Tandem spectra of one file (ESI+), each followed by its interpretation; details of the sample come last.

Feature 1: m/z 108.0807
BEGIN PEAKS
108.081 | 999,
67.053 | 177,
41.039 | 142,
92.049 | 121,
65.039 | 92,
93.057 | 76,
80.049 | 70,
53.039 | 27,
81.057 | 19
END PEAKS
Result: Composition C7H10N+; not identified further. Confidence 1.00.
Assigned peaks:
  41.039 C3H5+ (C4H5N lost)
  53.039 C4H5+ (C3H5N lost)
  65.039 C5H5+ (C2H5N lost)
  67.053 C5H7+ (C2H3N lost)
  80.049 C5H6N+ (C2H4 lost)
  92.049 C6H6N+ (CH4 lost)
  93.057 C6H7N+•
  108.081 precursor

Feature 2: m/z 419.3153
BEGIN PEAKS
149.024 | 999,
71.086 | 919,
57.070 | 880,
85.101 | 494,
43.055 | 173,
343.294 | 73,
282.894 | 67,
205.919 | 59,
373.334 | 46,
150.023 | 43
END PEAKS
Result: [M+H]+ of Bis(3,5,5-trimethylhexyl) phthalate (C26H42O4); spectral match. CC(CCOC(=O)c1ccccc1C(=O)OCCC(C)CC(C)(C)C)CC(C)(C)C Alternative with the same formula: Diisononyl phthalate (CC(C)CCCCCCOC(=O)c1ccccc1C(=O)OCCCCCCC(C)C). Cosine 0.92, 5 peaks.
Assigned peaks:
  43.055 C3H7+
  57.070 C4H9+
  71.086 C5H11+
  85.101 C6H13+
  149.024 C8H5O3+

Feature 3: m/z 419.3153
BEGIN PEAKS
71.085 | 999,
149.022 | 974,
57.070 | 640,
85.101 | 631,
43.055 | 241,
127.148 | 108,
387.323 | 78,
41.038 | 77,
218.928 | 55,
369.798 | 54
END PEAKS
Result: Bis(3,5,5-trimethylhexyl) phthalate, C26H42O4, [M+H]+, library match (level 2). SMILES CC(C)(C)CC(C)CCOC(=O)c1ccccc1C(=O)OCCC(C)CC(C)(C)C The isomer Maxacalcitol (C=C1C(=CC=C2CCCC3(C)C2CCC3C(C)OCCC(C)(C)O)CC(O)CC1O) fits about as well. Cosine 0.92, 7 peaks.
Assigned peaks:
  43.055 C3H7+
  57.070 C4H9+
  71.085 C5H11+
  85.101 C6H13+
  127.148 C9H19+

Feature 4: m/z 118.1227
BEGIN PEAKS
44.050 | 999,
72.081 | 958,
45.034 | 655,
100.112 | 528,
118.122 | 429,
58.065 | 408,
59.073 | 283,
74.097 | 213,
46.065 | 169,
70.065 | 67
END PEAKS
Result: Putatively N,N-Diethylethanolamine (C6H15NO, [M+H]+): CCN(CC)CCO. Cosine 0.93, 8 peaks.
Assigned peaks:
  44.050 C2H6N+ (C4H10O lost)
  45.034 C2H5O+ (C4H11N lost)
  46.065 C2H8N+ (C4H8O lost)
  58.065 C3H8N+ (C3H8O lost)
  70.065 C4H8N+ (C2H8O lost)
  72.081 C4H10N+ (C2H6O lost)
  74.097 C4H12N+ (C2H4O lost)
  100.112 C6H14N+ (H2O lost)
  118.122 precursor

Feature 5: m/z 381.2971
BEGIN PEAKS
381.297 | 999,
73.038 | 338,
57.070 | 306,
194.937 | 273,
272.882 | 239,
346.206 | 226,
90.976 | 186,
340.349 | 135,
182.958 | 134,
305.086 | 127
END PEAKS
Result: Not annotated.

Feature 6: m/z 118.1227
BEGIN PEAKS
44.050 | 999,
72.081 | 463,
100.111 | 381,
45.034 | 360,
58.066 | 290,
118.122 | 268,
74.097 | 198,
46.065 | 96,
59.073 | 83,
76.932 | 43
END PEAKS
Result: C6H15NO, seen as [M+H]+. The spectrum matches N,N-Diethylethanolamine, CCN(CC)CCO (MSI level 2). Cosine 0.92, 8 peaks.
Assigned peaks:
  44.050 C2H6N+ (C4H10O lost)
  45.034 C2H5O+ (C4H11N lost)
  46.065 C2H8N+ (C4H8O lost)
  58.066 C3H8N+ (C3H8O lost)
  72.081 C4H10N+ (C2H6O lost)
  74.097 C4H12N+ (C2H4O lost)
  100.111 C6H14N+ (H2O lost)
  118.122 precursor

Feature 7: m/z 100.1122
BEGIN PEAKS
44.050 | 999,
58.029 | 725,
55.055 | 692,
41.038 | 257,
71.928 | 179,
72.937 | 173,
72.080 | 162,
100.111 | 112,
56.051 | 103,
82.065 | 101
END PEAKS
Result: Likely formula C6H13N ([M+H]+, ion C6H14N+). Confidence 0.96.
Chance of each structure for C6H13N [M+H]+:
  CC1CCCCN1: 0.13
  Cyclohexylamine, NC1CCCCC1: 0.06
  2,5-dimethylpyrrolidine, CC1CCC(C)N1: 0.03
  not listed: 0.78
Assigned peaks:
  41.038 C3H5+ (C3H9N lost)
  44.050 C2H6N+ (C4H8 lost)
  55.055 C4H7+ (C2H7N lost)
  72.080 C4H10N+ (C2H4 lost)

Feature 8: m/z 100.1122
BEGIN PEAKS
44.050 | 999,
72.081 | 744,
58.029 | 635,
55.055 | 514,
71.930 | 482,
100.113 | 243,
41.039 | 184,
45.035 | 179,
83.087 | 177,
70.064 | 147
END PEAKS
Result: Likely formula C6H13N ([M+H]+, ion C6H14N+). Confidence 0.97.
Chance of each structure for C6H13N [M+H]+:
  CC1CCCCN1: 0.13
  Cyclohexylamine, NC1CCCCC1: 0.06
  2,5-dimethylpyrrolidine, CC1CCC(C)N1: 0.03
  not listed: 0.78
Assigned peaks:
  41.039 C3H5+ (C3H9N lost)
  44.050 C2H6N+ (C4H8 lost)
  55.055 C4H7+ (C2H7N lost)
  70.064 C4H8N+ (C2H6 lost)
  72.081 C4H10N+ (C2H4 lost)

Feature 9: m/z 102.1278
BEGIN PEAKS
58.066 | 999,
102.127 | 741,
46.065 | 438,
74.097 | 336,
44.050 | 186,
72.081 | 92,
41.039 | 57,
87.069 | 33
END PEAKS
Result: Composition C6H16N+; not identified further. Class: Organonitrogen compounds. Confidence 1.00.
Assigned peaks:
  41.039 C3H5+ (C3H11N lost)
  44.050 C2H6N+ (C4H10 lost)
  46.065 C2H8N+ (C4H8 lost)
  58.066 C3H8N+ (C3H8 lost)
  72.081 C4H10N+ (C2H6 lost)
  74.097 C4H12N+ (C2H4 lost)
  102.127 precursor

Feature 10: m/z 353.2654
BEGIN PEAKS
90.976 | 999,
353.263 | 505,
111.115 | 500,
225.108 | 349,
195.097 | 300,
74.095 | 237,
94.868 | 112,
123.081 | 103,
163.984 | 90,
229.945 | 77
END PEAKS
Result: No confident match or formula.

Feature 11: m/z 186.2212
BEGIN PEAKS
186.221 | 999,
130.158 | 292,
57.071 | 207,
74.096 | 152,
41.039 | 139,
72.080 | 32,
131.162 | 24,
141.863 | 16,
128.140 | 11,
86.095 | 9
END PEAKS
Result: Composition C12H28N+; not identified further. Class: Organonitrogen compounds. Confidence 1.00.
Assigned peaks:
  41.039 C3H5+
  57.071 C4H9+
  72.080 C4H10N+
  74.096 C4H12N+
  130.158 C8H20N+ (C4H8 lost)
  186.221 precursor

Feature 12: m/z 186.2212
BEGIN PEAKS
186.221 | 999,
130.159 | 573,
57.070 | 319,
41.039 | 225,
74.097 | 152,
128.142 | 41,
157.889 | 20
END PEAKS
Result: Composition C12H28N+; not identified further. Confidence 1.00.
Assigned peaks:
  41.039 C3H5+
  57.070 C4H9+
  74.097 C4H12N+
  130.159 C8H20N+ (C4H8 lost)
  186.221 precursor

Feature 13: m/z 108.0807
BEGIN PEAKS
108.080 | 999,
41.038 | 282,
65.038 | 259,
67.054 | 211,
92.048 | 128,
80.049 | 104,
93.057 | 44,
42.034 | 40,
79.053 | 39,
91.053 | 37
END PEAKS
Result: Neutral formula C7H9N ([M+H]+); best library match 2,6-Dimethylpyridine, SMILES Cc1cccc(C)n1. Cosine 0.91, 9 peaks.
Assigned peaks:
  41.038 C3H5+ (C4H5N lost)
  42.034 C2H4N+ (C5H6 lost)
  65.038 C5H5+ (C2H5N lost)
  67.054 C5H7+ (C2H3N lost)
  80.049 C5H6N+ (C2H4 lost)
  93.057 C6H7N+•
  108.080 precursor

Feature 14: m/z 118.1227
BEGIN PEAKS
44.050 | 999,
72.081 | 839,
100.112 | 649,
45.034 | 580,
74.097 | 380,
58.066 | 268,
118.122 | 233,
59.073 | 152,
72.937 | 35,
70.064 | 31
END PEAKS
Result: N,N-Diethylethanolamine, C6H15NO, [M+H]+, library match (level 2). SMILES CCN(CC)CCO Isomers are not excluded. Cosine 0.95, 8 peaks.
Assigned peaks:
  44.050 C2H6N+ (C4H10O lost)
  45.034 C2H5O+ (C4H11N lost)
  58.066 C3H8N+ (C3H8O lost)
  72.081 C4H10N+ (C2H6O lost)
  74.097 C4H12N+ (C2H4O lost)
  100.112 C6H14N+ (H2O lost)
  118.122 precursor

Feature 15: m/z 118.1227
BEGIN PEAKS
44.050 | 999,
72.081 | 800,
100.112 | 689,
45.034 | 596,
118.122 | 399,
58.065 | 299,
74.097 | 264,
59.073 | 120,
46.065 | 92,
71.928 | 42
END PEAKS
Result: Putatively N,N-Diethylethanolamine (C6H15NO, [M+H]+): CCN(CC)CCO Stereochemistry is not determined. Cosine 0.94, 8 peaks.
Assigned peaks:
  44.050 C2H6N+ (C4H10O lost)
  45.034 C2H5O+ (C4H11N lost)
  46.065 C2H8N+ (C4H8O lost)
  58.065 C3H8N+ (C3H8O lost)
  72.081 C4H10N+ (C2H6O lost)
  100.112 C6H14N+ (H2O lost)
  118.122 precursor

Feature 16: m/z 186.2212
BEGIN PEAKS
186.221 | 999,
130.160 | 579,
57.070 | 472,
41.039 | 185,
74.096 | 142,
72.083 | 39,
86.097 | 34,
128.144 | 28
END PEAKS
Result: Composition C12H28N+; not identified further. Class: Organonitrogen compounds. Confidence 1.00.
Assigned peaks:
  41.039 C3H5+
  57.070 C4H9+
  74.096 C4H12N+
  128.144 C8H18N+ (C4H10 lost)
  130.160 C8H20N+ (C4H8 lost)
  186.221 precursor

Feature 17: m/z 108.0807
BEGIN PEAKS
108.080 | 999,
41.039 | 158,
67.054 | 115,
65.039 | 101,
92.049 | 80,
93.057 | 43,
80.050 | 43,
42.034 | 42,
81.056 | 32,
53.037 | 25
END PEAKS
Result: Putatively 2,6-Dimethylpyridine (C7H9N, [M+H]+): Cc1cccc(C)n1 Stereochemistry is not determined. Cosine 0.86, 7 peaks.
Assigned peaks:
  41.039 C3H5+ (C4H5N lost)
  42.034 C2H4N+ (C5H6 lost)
  65.039 C5H5+ (C2H5N lost)
  67.054 C5H7+ (C2H3N lost)
  80.050 C5H6N+ (C2H4 lost)
  92.049 C6H6N+ (CH4 lost)
  93.057 C6H7N+•
  108.080 precursor

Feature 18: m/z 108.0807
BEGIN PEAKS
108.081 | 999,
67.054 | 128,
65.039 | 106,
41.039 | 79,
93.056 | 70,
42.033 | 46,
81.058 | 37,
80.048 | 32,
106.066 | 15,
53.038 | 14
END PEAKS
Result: [M+H]+, C7H9N, Cc1cccc(C)n1, 2,6-Dimethylpyridine [level 2] A positional isomer or stereoisomer could give the same spectrum. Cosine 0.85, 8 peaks.
Assigned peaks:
  41.039 C3H5+ (C4H5N lost)
  42.033 C2H4N+ (C5H6 lost)
  65.039 C5H5+ (C2H5N lost)
  67.054 C5H7+ (C2H3N lost)
  108.081 precursor

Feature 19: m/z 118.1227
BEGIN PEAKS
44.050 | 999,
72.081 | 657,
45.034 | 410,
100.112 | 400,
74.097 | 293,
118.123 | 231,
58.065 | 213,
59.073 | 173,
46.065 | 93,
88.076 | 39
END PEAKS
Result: [M+H]+ of N,N-Diethylethanolamine (C6H15NO); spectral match. CCN(CC)CCO. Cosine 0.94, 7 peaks.
Assigned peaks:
  44.050 C2H6N+ (C4H10O lost)
  45.034 C2H5O+ (C4H11N lost)
  46.065 C2H8N+ (C4H8O lost)
  58.065 C3H8N+ (C3H8O lost)
  72.081 C4H10N+ (C2H6O lost)
  74.097 C4H12N+ (C2H4O lost)
  100.112 C6H14N+ (H2O lost)
  118.123 precursor

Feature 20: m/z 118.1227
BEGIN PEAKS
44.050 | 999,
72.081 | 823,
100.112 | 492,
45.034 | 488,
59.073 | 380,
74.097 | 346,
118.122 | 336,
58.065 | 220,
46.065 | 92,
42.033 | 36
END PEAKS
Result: Level 2: N,N-Diethylethanolamine | C6H15NO | [M+H]+ | CCN(CC)CCO Isomers are not excluded. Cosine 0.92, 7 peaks.
Assigned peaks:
  44.050 C2H6N+ (C4H10O lost)
  45.034 C2H5O+ (C4H11N lost)
  46.065 C2H8N+ (C4H8O lost)
  58.065 C3H8N+ (C3H8O lost)
  72.081 C4H10N+ (C2H6O lost)
  74.097 C4H12N+ (C2H4O lost)
  100.112 C6H14N+ (H2O lost)
  118.122 precursor

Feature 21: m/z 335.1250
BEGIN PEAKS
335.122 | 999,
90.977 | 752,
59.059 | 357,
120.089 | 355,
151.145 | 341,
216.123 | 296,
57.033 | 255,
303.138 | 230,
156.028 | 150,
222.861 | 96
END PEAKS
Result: Unassigned.

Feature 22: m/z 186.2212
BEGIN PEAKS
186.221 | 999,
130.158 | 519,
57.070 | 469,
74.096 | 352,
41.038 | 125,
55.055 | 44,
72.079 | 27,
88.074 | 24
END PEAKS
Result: Tributylamine, C12H27N, [M+H]+, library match (level 2). SMILES CCCCN(CCCC)CCCC. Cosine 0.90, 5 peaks.
Assigned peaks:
  57.070 C4H9+ (piece *CCCC)
  74.096 C4H12N+
  130.158 C8H20N+ (piece *N(CCCC)CCCC)
  186.221 precursor

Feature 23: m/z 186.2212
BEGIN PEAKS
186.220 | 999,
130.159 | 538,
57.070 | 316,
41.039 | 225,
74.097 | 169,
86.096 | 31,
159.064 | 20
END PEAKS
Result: Composition C12H28N+; not identified further. Class: Organonitrogen compounds. Confidence 1.00.
Assigned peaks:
  41.039 C3H5+
  57.070 C4H9+
  74.097 C4H12N+
  86.096 C5H12N+
  130.159 C8H20N+ (C4H8 lost)
  186.220 precursor

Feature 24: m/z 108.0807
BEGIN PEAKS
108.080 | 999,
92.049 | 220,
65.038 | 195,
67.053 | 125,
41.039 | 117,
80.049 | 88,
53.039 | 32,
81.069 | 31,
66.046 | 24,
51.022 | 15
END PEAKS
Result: 2,6-Dimethylpyridine, C7H9N, [M+H]+, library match (level 2). SMILES Cc1cccc(C)n1 Stereochemistry is not determined. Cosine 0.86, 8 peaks.
Assigned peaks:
  41.039 C3H5+ (C4H5N lost)
  65.038 C5H5+ (C2H5N lost)
  67.053 C5H7+ (C2H3N lost)
  80.049 C5H6N+ (C2H4 lost)
  92.049 C6H6N+ (CH4 lost)
  108.080 precursor

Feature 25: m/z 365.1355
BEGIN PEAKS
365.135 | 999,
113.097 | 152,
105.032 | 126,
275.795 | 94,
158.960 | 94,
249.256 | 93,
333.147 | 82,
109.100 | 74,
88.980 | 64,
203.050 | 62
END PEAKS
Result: No annotation.

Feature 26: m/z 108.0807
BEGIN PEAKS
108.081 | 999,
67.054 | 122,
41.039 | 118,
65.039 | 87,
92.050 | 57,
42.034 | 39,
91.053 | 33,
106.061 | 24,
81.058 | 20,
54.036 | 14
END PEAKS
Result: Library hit: 2,6-Dimethylpyridine; C7H9N; [M+H]+; Cc1cccc(C)n1. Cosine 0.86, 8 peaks.
Assigned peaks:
  41.039 C3H5+ (C4H5N lost)
  42.034 C2H4N+ (C5H6 lost)
  65.039 C5H5+ (C2H5N lost)
  67.054 C5H7+ (C2H3N lost)
  92.050 C6H6N+ (CH4 lost)
  108.081 precursor

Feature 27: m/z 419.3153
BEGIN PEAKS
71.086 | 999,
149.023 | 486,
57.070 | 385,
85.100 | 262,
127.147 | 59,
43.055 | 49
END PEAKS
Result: C26H42O4, seen as [M+H]+. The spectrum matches Bis(3,5,5-trimethylhexyl) phthalate, CC(CCOC(=O)c1ccccc1C(=O)OCCC(C)CC(C)(C)C)CC(C)(C)C (MSI level 2). The isomer Maxacalcitol (C=C1C(=CC=C2CCCC3(C)C2CCC3C(C)OCCC(C)(C)O)CC(O)CC1O) fits about as well. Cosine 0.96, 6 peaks.
Assigned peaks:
  43.055 C3H7+
  57.070 C4H9+
  71.086 C5H11+
  85.100 C6H13+
  127.147 C9H19+
  149.023 C8H5O3+

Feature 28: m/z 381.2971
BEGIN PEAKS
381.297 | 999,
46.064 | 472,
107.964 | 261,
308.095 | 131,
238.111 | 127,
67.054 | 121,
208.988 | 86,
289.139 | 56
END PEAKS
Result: Not annotated.

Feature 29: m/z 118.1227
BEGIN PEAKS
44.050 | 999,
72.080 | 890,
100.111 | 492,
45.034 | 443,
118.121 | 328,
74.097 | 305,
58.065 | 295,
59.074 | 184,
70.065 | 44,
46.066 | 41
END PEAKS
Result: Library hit: N,N-Diethylethanolamine; C6H15NO; [M+H]+; CCN(CC)CCO. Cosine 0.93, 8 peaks.
Assigned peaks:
  44.050 C2H6N+ (C4H10O lost)
  45.034 C2H5O+ (C4H11N lost)
  46.066 C2H8N+ (C4H8O lost)
  58.065 C3H8N+ (C3H8O lost)
  70.065 C4H8N+ (C2H8O lost)
  72.080 C4H10N+ (C2H6O lost)
  74.097 C4H12N+ (C2H4O lost)
  100.111 C6H14N+ (H2O lost)
  118.121 precursor

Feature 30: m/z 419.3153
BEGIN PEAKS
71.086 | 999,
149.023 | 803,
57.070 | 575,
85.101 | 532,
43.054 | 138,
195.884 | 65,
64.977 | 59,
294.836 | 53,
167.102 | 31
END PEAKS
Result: [M+H]+, C26H42O4, O=C(OCCC(C)CC(C)(C)C)c1ccccc1C(=O)OCCC(C)CC(C)(C)C, Bis(3,5,5-trimethylhexyl) phthalate [level 2] Alternative with the same formula: Maxacalcitol (C=C1C(=CC=C2CCCC3(C)C2CCC3C(C)OCCC(C)(C)O)CC(O)CC1O). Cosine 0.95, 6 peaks.
Assigned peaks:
  43.054 C3H7+
  57.070 C4H9+
  71.086 C5H11+
  85.101 C6H13+
  149.023 C8H5O3+

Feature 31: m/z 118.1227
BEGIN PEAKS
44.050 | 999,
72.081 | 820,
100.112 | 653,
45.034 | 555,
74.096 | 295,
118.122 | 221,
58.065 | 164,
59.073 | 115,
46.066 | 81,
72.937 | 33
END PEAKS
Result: [M+H]+, C6H15NO, CCN(CC)CCO, N,N-Diethylethanolamine [level 2]. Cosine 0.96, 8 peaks.
Assigned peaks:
  44.050 C2H6N+ (C4H10O lost)
  45.034 C2H5O+ (C4H11N lost)
  46.066 C2H8N+ (C4H8O lost)
  58.065 C3H8N+ (C3H8O lost)
  72.081 C4H10N+ (C2H6O lost)
  74.096 C4H12N+ (C2H4O lost)
  100.112 C6H14N+ (H2O lost)
  118.122 precursor

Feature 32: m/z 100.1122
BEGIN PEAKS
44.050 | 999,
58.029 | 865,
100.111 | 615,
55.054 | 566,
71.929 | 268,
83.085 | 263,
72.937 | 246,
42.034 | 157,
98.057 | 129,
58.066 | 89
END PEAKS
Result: Likely formula C6H13N ([M+H]+, ion C6H14N+). Confidence 0.95.
Chance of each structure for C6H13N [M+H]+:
  CC1CCCCN1: 0.13
  Cyclohexylamine, NC1CCCCC1: 0.06
  2,5-dimethylpyrrolidine, CC1CCC(C)N1: 0.03
  not listed: 0.78
Assigned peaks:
  42.034 C2H4N+ (C4H10 lost)
  44.050 C2H6N+ (C4H8 lost)
  55.054 C4H7+ (C2H7N lost)
  58.066 C3H8N+ (C3H6 lost)
  83.085 C6H11+ (NH3 lost)
  100.111 precursor

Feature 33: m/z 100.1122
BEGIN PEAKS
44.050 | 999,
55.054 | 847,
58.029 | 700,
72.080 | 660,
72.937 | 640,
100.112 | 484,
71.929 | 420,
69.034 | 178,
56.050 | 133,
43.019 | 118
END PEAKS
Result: Likely formula C6H13N ([M+H]+, ion C6H14N+). Confidence 0.96.
Chance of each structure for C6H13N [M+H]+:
  CC1CCCCN1: 0.13
  Cyclohexylamine, NC1CCCCC1: 0.06
  2,5-dimethylpyrrolidine, CC1CCC(C)N1: 0.03
  not listed: 0.78
Assigned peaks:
  44.050 C2H6N+ (C4H8 lost)
  55.054 C4H7+ (C2H7N lost)
  56.050 C3H6N+ (C3H8 lost)
  72.080 C4H10N+ (C2H4 lost)
  100.112 precursor

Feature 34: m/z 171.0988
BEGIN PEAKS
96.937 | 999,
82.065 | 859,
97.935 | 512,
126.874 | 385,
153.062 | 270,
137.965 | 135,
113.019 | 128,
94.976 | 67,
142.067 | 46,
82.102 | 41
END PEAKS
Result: No annotation.

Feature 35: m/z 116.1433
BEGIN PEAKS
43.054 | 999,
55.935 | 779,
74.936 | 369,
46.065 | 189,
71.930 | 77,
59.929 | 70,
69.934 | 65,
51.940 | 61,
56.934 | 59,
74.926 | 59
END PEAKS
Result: Likely formula C7H17N ([M+H]+, ion C7H18N+). Confidence 0.91.
Chance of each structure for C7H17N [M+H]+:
  N,N-dimethylpentan-1-amine, CCCCCN(C)C: 0.10
  not listed: 0.90
Assigned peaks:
  43.054 C3H7+ (C4H11N lost)
  46.065 C2H8N+ (C5H10 lost)

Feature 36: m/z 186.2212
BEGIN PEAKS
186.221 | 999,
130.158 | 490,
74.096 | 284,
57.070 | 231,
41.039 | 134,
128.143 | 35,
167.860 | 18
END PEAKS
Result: Composition C12H28N+; not identified further. Confidence 1.00.
Assigned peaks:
  41.039 C3H5+
  57.070 C4H9+
  74.096 C4H12N+
  128.143 C8H18N+ (C4H10 lost)
  130.158 C8H20N+ (C4H8 lost)
  186.221 precursor

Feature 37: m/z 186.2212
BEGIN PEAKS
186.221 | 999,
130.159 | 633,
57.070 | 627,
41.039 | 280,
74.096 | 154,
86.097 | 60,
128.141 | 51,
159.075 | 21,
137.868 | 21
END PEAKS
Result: Composition C12H28N+; not identified further. Confidence 1.00.
Assigned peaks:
  41.039 C3H5+
  57.070 C4H9+
  74.096 C4H12N+
  86.097 C5H12N+
  130.159 C8H20N+ (C4H8 lost)
  186.221 precursor

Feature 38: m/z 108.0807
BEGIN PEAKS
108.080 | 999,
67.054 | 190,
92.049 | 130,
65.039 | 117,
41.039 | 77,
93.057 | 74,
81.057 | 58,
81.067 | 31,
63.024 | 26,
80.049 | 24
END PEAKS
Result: [M+H]+, C7H9N, Cc1cccc(C)n1, 2,6-Dimethylpyridine [level 2]. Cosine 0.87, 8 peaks.
Assigned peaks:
  65.039 C5H5+ (C2H5N lost)
  67.054 C5H7+ (C2H3N lost)
  80.049 C5H6N+ (C2H4 lost)
  92.049 C6H6N+ (CH4 lost)
  93.057 C6H7N+•
  108.080 precursor

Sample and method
Organism or sample type: Homo sapiens
MS platform: 6545 Q-TOF LC/MS
Dataset: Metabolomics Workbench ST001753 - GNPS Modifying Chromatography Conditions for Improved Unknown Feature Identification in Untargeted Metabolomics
